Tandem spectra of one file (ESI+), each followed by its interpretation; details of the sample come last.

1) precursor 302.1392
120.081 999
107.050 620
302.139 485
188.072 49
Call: Composition C17H20NO4+; not identified further. Estimated probability 0.96. It comes off at 282 s.
Peaks: 107.050: C7H7O+ | 120.081: C8H10N+ | 188.072: C11H10NO2+ | 302.139: precursor

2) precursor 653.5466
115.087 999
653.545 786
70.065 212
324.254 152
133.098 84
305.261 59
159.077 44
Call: Composition C38H73N2O6+; not identified further. Class: Carboxylic acids and derivatives. Estimated probability 1.00. It comes off at 1152 s.
Peaks: 70.065: C4H8N+ | 115.087: C5H11N2O+ | 133.098: C5H13N2O2+ | 159.077: C6H11N2O3+ | 305.261: C19H33N2O+ | 324.254: C19H34NO3+ | 653.545: precursor

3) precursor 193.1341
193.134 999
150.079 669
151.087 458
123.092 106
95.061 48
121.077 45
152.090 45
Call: Ion C11H17N2O+, likely [M+H]+ of C11H16N2O; structure open. Estimated probability 0.97. It comes off at 293 s.
Peaks: 95.061: C5H7N2+ | 121.077: C7H9N2+ | 123.092: C7H11N2+ | 151.087: C8H11N2O+ | 193.134: precursor
Possible structures for C11H16N2O [M+H]+ (probability): Le-pyrrolopyrazine B, CC(C)Cc1ncc2n(c1=O)CCC2, p=0.50 | none of these, p=0.50

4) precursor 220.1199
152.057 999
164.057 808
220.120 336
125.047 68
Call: Ion C10H14N5O+, likely [M+H]+ of C10H13N5O; structure open. Estimated probability 0.99. It comes off at 287 s.
Peaks: 125.047: C4H5N4O+ | 152.057: C5H6N5O+ | 164.057: C6H6N5O+ | 220.120: precursor
Possible structures for C10H13N5O [M+H]+ (probability): 8-oxo-isopentenyladenine, CC(C)=CCNc1ncnc2[nH]c(=O)[nH]c12, p=0.42 | 6-(3-methylbut-2-enylimino)-3,5-dihydropurin-2-one, CC(C)=CCN=C1NC(=O)NC2=NC=NC21, p=0.18 | none of these, p=0.40

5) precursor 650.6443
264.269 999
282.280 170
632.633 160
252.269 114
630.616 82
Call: Lipid: Cer 18:1;O2/24:0 (C42H83NO3, [M+H]+). It comes off at 1330 s.
Peaks: 252.269: C17H34N+ | 264.269: C18H34N+ | 282.280: C18H36NO+ | 632.633: C42H82NO2+

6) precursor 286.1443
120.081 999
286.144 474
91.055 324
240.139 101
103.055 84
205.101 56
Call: Ion C17H20NO3+, likely [M+H]+ of C17H19NO3; structure open. Estimated probability 0.99. It comes off at 336 s.
Peaks: 91.055: C7H7+ | 103.055: C8H7+ | 120.081: C8H10N+ | 205.101: C16H13+ | 240.139: C16H18NO+ | 286.144: precursor

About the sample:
Species: Burkholderia cenocepacia
Acquired on: impact II
Time: 48 h
Extract: C18 solid-phase extraction
Treatment: vehicle (DMSO)
Strain: K56-2
Medium: SCFM2
Study: Burkholderia trimethoprim SCFM2vsLB
